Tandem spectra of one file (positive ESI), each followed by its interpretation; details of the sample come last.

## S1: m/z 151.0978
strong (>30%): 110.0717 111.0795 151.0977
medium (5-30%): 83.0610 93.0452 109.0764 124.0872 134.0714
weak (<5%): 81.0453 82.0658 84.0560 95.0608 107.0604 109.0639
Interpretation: Ion formula C7H11N4+; adduct and structure open. RT = 12.2 min.
Assigned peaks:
81.0453: C4H5N2+ (loss of C3H6N2)
82.0658: C5H8N+ (loss of C2H3N3)
83.0610: C4H7N2+ (loss of C3H4N2)
84.0560: C3H6N3+ (loss of C4H5N)
93.0452: C5H5N2+ (loss of C2H6N2)
109.0764: C6H9N2+ (loss of CH2N2)
110.0717: C5H8N3+ (loss of C2H3N)
124.0872: C6H10N3+ (loss of HCN)
134.0714: C7H8N3+ (loss of NH3)
151.0977: precursor

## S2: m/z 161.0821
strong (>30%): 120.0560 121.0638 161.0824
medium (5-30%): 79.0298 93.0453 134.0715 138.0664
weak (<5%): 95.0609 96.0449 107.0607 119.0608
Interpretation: Ion formula C8H9N4+; adduct and structure open. RT = 11.6 min.
Assigned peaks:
79.0298: C4H3N2+ (loss of C4H6N2)
93.0453: C5H5N2+ (loss of C3H4N2)
107.0607: C6H7N2+ (loss of C2H2N2)
120.0560: C6H6N3+ (loss of C2H3N)
121.0638: C6H7N3+•
134.0715: C7H8N3+ (loss of HCN)
161.0824: precursor

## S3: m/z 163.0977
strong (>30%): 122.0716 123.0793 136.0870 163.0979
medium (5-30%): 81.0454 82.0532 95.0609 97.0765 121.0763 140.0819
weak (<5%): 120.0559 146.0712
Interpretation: Ion formula C8H11N4+; adduct and structure open. RT = 11.7 min.
Assigned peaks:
81.0454: C4H5N2+ (loss of C4H6N2)
95.0609: C5H7N2+ (loss of C3H4N2)
97.0765: C5H9N2+ (loss of C3H2N2)
121.0763: C7H9N2+ (loss of CH2N2)
122.0716: C6H8N3+ (loss of C2H3N)
123.0793: C6H9N3+•
136.0870: C7H10N3+ (loss of HCN)
163.0979: precursor

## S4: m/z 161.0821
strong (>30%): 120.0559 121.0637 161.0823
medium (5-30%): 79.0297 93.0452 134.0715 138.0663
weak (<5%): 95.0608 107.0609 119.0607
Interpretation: Ion formula C8H9N4+; adduct and structure open. RT = 12.2 min.
Assigned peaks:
79.0297: C4H3N2+ (loss of C4H6N2)
93.0452: C5H5N2+ (loss of C3H4N2)
120.0559: C6H6N3+ (loss of C2H3N)
121.0637: C6H7N3+•
134.0715: C7H8N3+ (loss of HCN)
161.0823: precursor

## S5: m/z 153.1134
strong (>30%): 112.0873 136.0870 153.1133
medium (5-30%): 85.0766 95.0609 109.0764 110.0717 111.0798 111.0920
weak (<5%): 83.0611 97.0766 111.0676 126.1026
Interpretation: Ion formula C7H13N4+; adduct and structure open. RT = 12.0 min.
Assigned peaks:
85.0766: C4H9N2+ (loss of C3H4N2)
95.0609: C5H7N2+ (loss of C2H6N2)
109.0764: C6H9N2+ (loss of CH4N2)
110.0717: C5H8N3+ (loss of C2H5N)
111.0920: C6H11N2+ (loss of CH2N2)
112.0873: C5H10N3+ (loss of C2H3N)
126.1026: C6H12N3+ (loss of HCN)
136.0870: C7H10N3+ (loss of NH3)
153.1133: precursor

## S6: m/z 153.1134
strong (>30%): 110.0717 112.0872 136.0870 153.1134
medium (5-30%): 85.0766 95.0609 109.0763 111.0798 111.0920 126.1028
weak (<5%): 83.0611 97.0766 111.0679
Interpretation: Ion formula C7H13N4+; adduct and structure open. RT = 11.7 min.
Assigned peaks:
85.0766: C4H9N2+ (loss of C3H4N2)
95.0609: C5H7N2+ (loss of C2H6N2)
109.0763: C6H9N2+ (loss of CH4N2)
110.0717: C5H8N3+ (loss of C2H5N)
111.0920: C6H11N2+ (loss of CH2N2)
112.0872: C5H10N3+ (loss of C2H3N)
126.1028: C6H12N3+ (loss of HCN)
136.0870: C7H10N3+ (loss of NH3)
153.1134: precursor

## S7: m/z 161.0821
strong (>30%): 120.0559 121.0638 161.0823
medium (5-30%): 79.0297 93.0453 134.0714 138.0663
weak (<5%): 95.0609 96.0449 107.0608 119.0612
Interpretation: Ion formula C8H9N4+; adduct and structure open. RT = 11.7 min.
Assigned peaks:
79.0297: C4H3N2+ (loss of C4H6N2)
93.0453: C5H5N2+ (loss of C3H4N2)
107.0608: C6H7N2+ (loss of C2H2N2)
120.0559: C6H6N3+ (loss of C2H3N)
121.0638: C6H7N3+•
134.0714: C7H8N3+ (loss of HCN)
161.0823: precursor

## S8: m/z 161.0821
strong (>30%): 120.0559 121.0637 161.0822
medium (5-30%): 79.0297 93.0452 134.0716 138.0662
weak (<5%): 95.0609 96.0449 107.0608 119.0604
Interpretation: Ion formula C8H9N4+; adduct and structure open. RT = 12.4 min.
Assigned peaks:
79.0297: C4H3N2+ (loss of C4H6N2)
93.0452: C5H5N2+ (loss of C3H4N2)
107.0608: C6H7N2+ (loss of C2H2N2)
120.0559: C6H6N3+ (loss of C2H3N)
121.0637: C6H7N3+•
134.0716: C7H8N3+ (loss of HCN)
161.0822: precursor

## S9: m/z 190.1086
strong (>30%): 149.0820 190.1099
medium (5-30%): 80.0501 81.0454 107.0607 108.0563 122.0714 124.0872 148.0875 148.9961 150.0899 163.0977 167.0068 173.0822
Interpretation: Ion formula C9H12N5+; adduct and structure open. RT = 11.6 min.
Assigned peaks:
80.0501: C5H6N+
81.0454: C4H5N2+
107.0607: C6H7N2+ (loss of C3H5N3)
108.0563: C5H6N3+ (loss of C4H6N2)
122.0714: C6H8N3+ (loss of C3H4N2)
124.0872: C6H10N3+ (loss of C3H2N2)
148.0875: C8H10N3+ (loss of CH2N2)
149.0820: C7H9N4+ (loss of C2H3N)
150.0899: C7H10N4+•
163.0977: C8H11N4+ (loss of HCN)
173.0822: C9H9N4+ (loss of NH3)
190.1099: precursor

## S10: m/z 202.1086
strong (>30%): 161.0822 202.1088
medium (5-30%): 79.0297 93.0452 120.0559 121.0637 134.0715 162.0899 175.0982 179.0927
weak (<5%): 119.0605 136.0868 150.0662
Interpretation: Ion formula C10H12N5+; adduct and structure open. RT = 11.8 min.
Assigned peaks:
79.0297: C4H3N2+
93.0452: C5H5N2+
120.0559: C6H6N3+ (loss of C4H6N2)
134.0715: C7H8N3+ (loss of C3H4N2)
136.0868: C7H10N3+ (loss of C3H2N2)
161.0822: C8H9N4+ (loss of C2H3N)
175.0982: C9H11N4+ (loss of HCN)
202.1088: precursor

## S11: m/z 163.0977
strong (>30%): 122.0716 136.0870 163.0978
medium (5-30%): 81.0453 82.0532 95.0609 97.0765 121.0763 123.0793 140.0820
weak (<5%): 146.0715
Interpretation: Ion formula C8H11N4+; adduct and structure open. RT = 12.0 min.
Assigned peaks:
81.0453: C4H5N2+ (loss of C4H6N2)
95.0609: C5H7N2+ (loss of C3H4N2)
97.0765: C5H9N2+ (loss of C3H2N2)
121.0763: C7H9N2+ (loss of CH2N2)
122.0716: C6H8N3+ (loss of C2H3N)
123.0793: C6H9N3+•
136.0870: C7H10N3+ (loss of HCN)
146.0715: C8H8N3+ (loss of NH3)
163.0978: precursor

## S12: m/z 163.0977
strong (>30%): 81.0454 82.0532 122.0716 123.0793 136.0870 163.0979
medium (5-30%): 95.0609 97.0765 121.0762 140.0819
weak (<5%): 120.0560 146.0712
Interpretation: Ion formula C8H11N4+; adduct and structure open. RT = 11.6 min.
Assigned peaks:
81.0454: C4H5N2+ (loss of C4H6N2)
95.0609: C5H7N2+ (loss of C3H4N2)
97.0765: C5H9N2+ (loss of C3H2N2)
121.0762: C7H9N2+ (loss of CH2N2)
122.0716: C6H8N3+ (loss of C2H3N)
123.0793: C6H9N3+•
136.0870: C7H10N3+ (loss of HCN)
163.0979: precursor

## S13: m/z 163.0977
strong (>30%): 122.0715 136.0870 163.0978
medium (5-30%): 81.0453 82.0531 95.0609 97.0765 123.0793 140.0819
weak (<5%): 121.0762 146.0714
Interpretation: Ion formula C8H11N4+; adduct and structure open. RT = 12.1 min.
Assigned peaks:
81.0453: C4H5N2+ (loss of C4H6N2)
95.0609: C5H7N2+ (loss of C3H4N2)
97.0765: C5H9N2+ (loss of C3H2N2)
121.0762: C7H9N2+ (loss of CH2N2)
122.0715: C6H8N3+ (loss of C2H3N)
123.0793: C6H9N3+•
136.0870: C7H10N3+ (loss of HCN)
163.0978: precursor

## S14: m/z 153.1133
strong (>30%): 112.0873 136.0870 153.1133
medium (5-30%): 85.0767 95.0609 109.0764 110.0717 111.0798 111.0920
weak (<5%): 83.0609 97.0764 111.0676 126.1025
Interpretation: Ion formula C7H13N4+; adduct and structure open. RT = 12.4 min.
Assigned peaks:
85.0767: C4H9N2+ (loss of C3H4N2)
95.0609: C5H7N2+ (loss of C2H6N2)
109.0764: C6H9N2+ (loss of CH4N2)
110.0717: C5H8N3+ (loss of C2H5N)
111.0920: C6H11N2+ (loss of CH2N2)
112.0873: C5H10N3+ (loss of C2H3N)
136.0870: C7H10N3+ (loss of NH3)
153.1133: precursor

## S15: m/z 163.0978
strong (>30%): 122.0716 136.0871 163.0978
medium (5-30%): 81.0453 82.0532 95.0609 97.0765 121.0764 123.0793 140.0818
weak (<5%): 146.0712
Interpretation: Ion formula C8H11N4+; adduct and structure open. RT = 12.2 min.
Assigned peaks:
81.0453: C4H5N2+ (loss of C4H6N2)
95.0609: C5H7N2+ (loss of C3H4N2)
97.0765: C5H9N2+ (loss of C3H2N2)
121.0764: C7H9N2+ (loss of CH2N2)
122.0716: C6H8N3+ (loss of C2H3N)
123.0793: C6H9N3+•
136.0871: C7H10N3+ (loss of HCN)
146.0712: C8H8N3+ (loss of NH3)
163.0978: precursor

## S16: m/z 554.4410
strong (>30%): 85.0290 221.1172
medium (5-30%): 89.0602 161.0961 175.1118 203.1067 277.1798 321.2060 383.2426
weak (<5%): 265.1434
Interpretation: Likely formula C32H56O6 ([M+NH4]+, ion C32H60NO6+). RT = 11.9 min.
Assigned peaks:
85.0290: C4H5O2+
161.0961: C11H13O+
175.1118: C12H15O+
203.1067: C13H15O2+
221.1172: C13H17O3+
265.1434: C15H21O4+
277.1798: C17H25O3+
383.2426: C21H35O6+

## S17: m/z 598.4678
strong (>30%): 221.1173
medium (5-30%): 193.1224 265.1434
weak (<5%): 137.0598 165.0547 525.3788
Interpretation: Best ion formula, uncertain: C34H64NO7+. RT = 12.2 min.
Assigned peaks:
193.1224: C12H17O2+
221.1173: C13H17O3+
265.1434: C15H21O4+
525.3788: C30H53O7+ (loss of C4H11N)

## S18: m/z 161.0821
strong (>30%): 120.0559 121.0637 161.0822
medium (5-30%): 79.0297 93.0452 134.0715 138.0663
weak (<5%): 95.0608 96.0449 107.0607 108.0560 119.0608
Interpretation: Ion formula C8H9N4+; adduct and structure open. RT = 12.0 min.
Assigned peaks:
79.0297: C4H3N2+ (loss of C4H6N2)
93.0452: C5H5N2+ (loss of C3H4N2)
95.0608: C5H7N2+ (loss of C3H2N2)
107.0607: C6H7N2+ (loss of C2H2N2)
119.0608: C7H7N2+ (loss of CH2N2)
120.0559: C6H6N3+ (loss of C2H3N)
121.0637: C6H7N3+•
134.0715: C7H8N3+ (loss of HCN)
161.0822: precursor

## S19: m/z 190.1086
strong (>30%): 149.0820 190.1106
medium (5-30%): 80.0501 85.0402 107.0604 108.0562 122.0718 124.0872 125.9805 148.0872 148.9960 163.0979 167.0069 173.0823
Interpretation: Ion formula C9H12N5+; adduct and structure open. RT = 12.3 min.
Assigned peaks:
80.0501: C5H6N+
107.0604: C6H7N2+ (loss of C3H5N3)
108.0562: C5H6N3+ (loss of C4H6N2)
122.0718: C6H8N3+ (loss of C3H4N2)
124.0872: C6H10N3+ (loss of C3H2N2)
148.0872: C8H10N3+ (loss of CH2N2)
149.0820: C7H9N4+ (loss of C2H3N)
163.0979: C8H11N4+ (loss of HCN)
173.0823: C9H9N4+ (loss of NH3)
190.1106: precursor

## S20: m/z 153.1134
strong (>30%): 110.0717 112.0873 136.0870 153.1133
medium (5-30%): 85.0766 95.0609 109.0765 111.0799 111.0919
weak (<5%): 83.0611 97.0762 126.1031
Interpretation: Ion formula C7H13N4+; adduct and structure open. RT = 11.8 min.
Assigned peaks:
83.0611: C4H7N2+ (loss of C3H6N2)
85.0766: C4H9N2+ (loss of C3H4N2)
95.0609: C5H7N2+ (loss of C2H6N2)
109.0765: C6H9N2+ (loss of CH4N2)
110.0717: C5H8N3+ (loss of C2H5N)
111.0919: C6H11N2+ (loss of CH2N2)
112.0873: C5H10N3+ (loss of C2H3N)
126.1031: C6H12N3+ (loss of HCN)
136.0870: C7H10N3+ (loss of NH3)
153.1133: precursor

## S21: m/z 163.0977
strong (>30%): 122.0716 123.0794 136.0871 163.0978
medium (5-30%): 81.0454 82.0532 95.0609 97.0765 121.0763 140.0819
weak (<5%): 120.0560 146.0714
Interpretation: Ion formula C8H11N4+; adduct and structure open. RT = 11.9 min.
Assigned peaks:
81.0454: C4H5N2+ (loss of C4H6N2)
95.0609: C5H7N2+ (loss of C3H4N2)
97.0765: C5H9N2+ (loss of C3H2N2)
121.0763: C7H9N2+ (loss of CH2N2)
122.0716: C6H8N3+ (loss of C2H3N)
123.0794: C6H9N3+•
136.0871: C7H10N3+ (loss of HCN)
163.0978: precursor

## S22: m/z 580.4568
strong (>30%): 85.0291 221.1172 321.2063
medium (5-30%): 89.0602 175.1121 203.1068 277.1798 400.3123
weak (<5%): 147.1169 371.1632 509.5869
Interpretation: Best ion formula, uncertain: C34H62NO6+. Another ion of the same compound would help confirm this. RT = 11.9 min.
Assigned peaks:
85.0291: C4H5O2+
175.1121: C12H15O+
203.1068: C13H15O2+
221.1172: C13H17O3+
277.1798: C17H25O3+
321.2063: C19H29O4+

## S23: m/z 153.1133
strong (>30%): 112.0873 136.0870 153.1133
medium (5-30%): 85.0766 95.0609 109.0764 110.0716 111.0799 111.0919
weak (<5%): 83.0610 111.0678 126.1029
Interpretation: Ion formula C7H13N4+; adduct and structure open. RT = 12.1 min.
Assigned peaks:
83.0610: C4H7N2+ (loss of C3H6N2)
85.0766: C4H9N2+ (loss of C3H4N2)
95.0609: C5H7N2+ (loss of C2H6N2)
109.0764: C6H9N2+ (loss of CH4N2)
110.0716: C5H8N3+ (loss of C2H5N)
111.0678: C4H7N4+ (loss of C3H6)
111.0919: C6H11N2+ (loss of CH2N2)
112.0873: C5H10N3+ (loss of C2H3N)
126.1029: C6H12N3+ (loss of HCN)
136.0870: C7H10N3+ (loss of NH3)
153.1133: precursor

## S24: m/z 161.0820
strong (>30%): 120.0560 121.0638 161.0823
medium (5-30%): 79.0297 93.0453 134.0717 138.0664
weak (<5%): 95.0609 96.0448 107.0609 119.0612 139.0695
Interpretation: Ion formula C8H9N4+; adduct and structure open. RT = 11.9 min.
Assigned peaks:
79.0297: C4H3N2+ (loss of C4H6N2)
93.0453: C5H5N2+ (loss of C3H4N2)
107.0609: C6H7N2+ (loss of C2H2N2)
119.0612: C7H7N2+ (loss of CH2N2)
120.0560: C6H6N3+ (loss of C2H3N)
121.0638: C6H7N3+•
134.0717: C7H8N3+ (loss of HCN)
161.0823: precursor

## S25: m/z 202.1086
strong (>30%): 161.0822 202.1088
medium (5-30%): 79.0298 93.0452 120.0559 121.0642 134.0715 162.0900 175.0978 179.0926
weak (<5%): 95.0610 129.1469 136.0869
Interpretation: Ion formula C10H12N5+; adduct and structure open. RT = 12.2 min.
Assigned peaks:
79.0298: C4H3N2+
93.0452: C5H5N2+
120.0559: C6H6N3+ (loss of C4H6N2)
134.0715: C7H8N3+ (loss of C3H4N2)
136.0869: C7H10N3+ (loss of C3H2N2)
161.0822: C8H9N4+ (loss of C2H3N)
175.0978: C9H11N4+ (loss of HCN)
202.1088: precursor

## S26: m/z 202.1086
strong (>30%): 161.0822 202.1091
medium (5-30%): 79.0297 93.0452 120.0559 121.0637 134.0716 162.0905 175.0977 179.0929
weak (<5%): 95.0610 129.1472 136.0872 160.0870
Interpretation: Ion formula C10H12N5+; adduct and structure open. RT = 12.1 min.
Assigned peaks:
79.0297: C4H3N2+
93.0452: C5H5N2+
95.0610: C5H7N2+
120.0559: C6H6N3+ (loss of C4H6N2)
134.0716: C7H8N3+ (loss of C3H4N2)
136.0872: C7H10N3+ (loss of C3H2N2)
161.0822: C8H9N4+ (loss of C2H3N)
175.0977: C9H11N4+ (loss of HCN)
202.1091: precursor

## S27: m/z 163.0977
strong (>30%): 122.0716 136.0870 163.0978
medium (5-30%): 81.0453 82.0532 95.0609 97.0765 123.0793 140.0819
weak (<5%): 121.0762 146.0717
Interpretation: Ion formula C8H11N4+; adduct and structure open. RT = 11.8 min.
Assigned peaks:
81.0453: C4H5N2+ (loss of C4H6N2)
95.0609: C5H7N2+ (loss of C3H4N2)
97.0765: C5H9N2+ (loss of C3H2N2)
121.0762: C7H9N2+ (loss of CH2N2)
122.0716: C6H8N3+ (loss of C2H3N)
123.0793: C6H9N3+•
136.0870: C7H10N3+ (loss of HCN)
163.0978: precursor

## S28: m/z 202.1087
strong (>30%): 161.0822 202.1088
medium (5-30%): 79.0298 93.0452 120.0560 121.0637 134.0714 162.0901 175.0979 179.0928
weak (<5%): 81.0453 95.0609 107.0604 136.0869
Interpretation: Ion formula C10H12N5+; adduct and structure open. RT = 11.7 min.
Assigned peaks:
79.0298: C4H3N2+
93.0452: C5H5N2+
120.0560: C6H6N3+ (loss of C4H6N2)
134.0714: C7H8N3+ (loss of C3H4N2)
136.0869: C7H10N3+ (loss of C3H2N2)
161.0822: C8H9N4+ (loss of C2H3N)
175.0979: C9H11N4+ (loss of HCN)
202.1088: precursor

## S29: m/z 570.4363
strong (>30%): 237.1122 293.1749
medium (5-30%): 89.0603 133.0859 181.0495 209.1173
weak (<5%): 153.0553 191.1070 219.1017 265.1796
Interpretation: Best ion formula, uncertain: C32H60NO7+. Another ion of the same compound would help confirm this. RT = 12.0 min.
Assigned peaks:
181.0495: C9H9O4+
191.1070: C12H15O2+
209.1173: C12H17O3+
237.1122: C13H17O4+
293.1749: C17H25O4+

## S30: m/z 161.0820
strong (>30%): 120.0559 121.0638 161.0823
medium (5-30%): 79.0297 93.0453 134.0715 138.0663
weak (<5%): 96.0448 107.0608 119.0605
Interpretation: Ion formula C8H9N4+; adduct and structure open. RT = 11.8 min.
Assigned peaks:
79.0297: C4H3N2+ (loss of C4H6N2)
93.0453: C5H5N2+ (loss of C3H4N2)
107.0608: C6H7N2+ (loss of C2H2N2)
120.0559: C6H6N3+ (loss of C2H3N)
121.0638: C6H7N3+•
134.0715: C7H8N3+ (loss of HCN)
161.0823: precursor

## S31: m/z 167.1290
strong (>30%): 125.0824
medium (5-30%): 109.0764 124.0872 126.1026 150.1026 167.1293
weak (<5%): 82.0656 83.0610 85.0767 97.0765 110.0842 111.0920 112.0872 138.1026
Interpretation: Likely formula C8H14N4 ([M+H]+, ion C8H15N4+). RT = 12.2 min.
Assigned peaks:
109.0764: C6H9N2+ (loss of C2H6N2)
111.0920: C6H11N2+ (loss of C2H4N2)
124.0872: C6H10N3+ (loss of C2H5N)
125.0824: C5H9N4+ (loss of C3H6)
126.1026: C6H12N3+ (loss of C2H3N)
150.1026: C8H12N3+ (loss of NH3)
167.1293: precursor

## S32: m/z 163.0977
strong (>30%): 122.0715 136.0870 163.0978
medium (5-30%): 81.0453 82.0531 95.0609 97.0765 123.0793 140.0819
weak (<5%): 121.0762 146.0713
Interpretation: Ion formula C8H11N4+; adduct and structure open. RT = 12.3 min.
Assigned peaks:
81.0453: C4H5N2+ (loss of C4H6N2)
95.0609: C5H7N2+ (loss of C3H4N2)
97.0765: C5H9N2+ (loss of C3H2N2)
121.0762: C7H9N2+ (loss of CH2N2)
122.0715: C6H8N3+ (loss of C2H3N)
123.0793: C6H9N3+•
136.0870: C7H10N3+ (loss of HCN)
146.0713: C8H8N3+ (loss of NH3)
163.0978: precursor

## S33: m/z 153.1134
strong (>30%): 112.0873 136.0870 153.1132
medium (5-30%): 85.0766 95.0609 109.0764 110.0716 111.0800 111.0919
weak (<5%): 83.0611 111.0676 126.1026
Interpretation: Ion formula C7H13N4+; adduct and structure open. RT = 12.3 min.
Assigned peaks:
85.0766: C4H9N2+ (loss of C3H4N2)
95.0609: C5H7N2+ (loss of C2H6N2)
109.0764: C6H9N2+ (loss of CH4N2)
110.0716: C5H8N3+ (loss of C2H5N)
111.0919: C6H11N2+ (loss of CH2N2)
112.0873: C5H10N3+ (loss of C2H3N)
126.1026: C6H12N3+ (loss of HCN)
136.0870: C7H10N3+ (loss of NH3)
153.1132: precursor

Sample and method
Source given for the study: environmental samples
Acquired on: Q Exactive
Preparation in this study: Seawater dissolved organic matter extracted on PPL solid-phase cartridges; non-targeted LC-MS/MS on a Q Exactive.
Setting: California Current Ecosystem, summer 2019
Extract: PPL solid-phase extraction
Material: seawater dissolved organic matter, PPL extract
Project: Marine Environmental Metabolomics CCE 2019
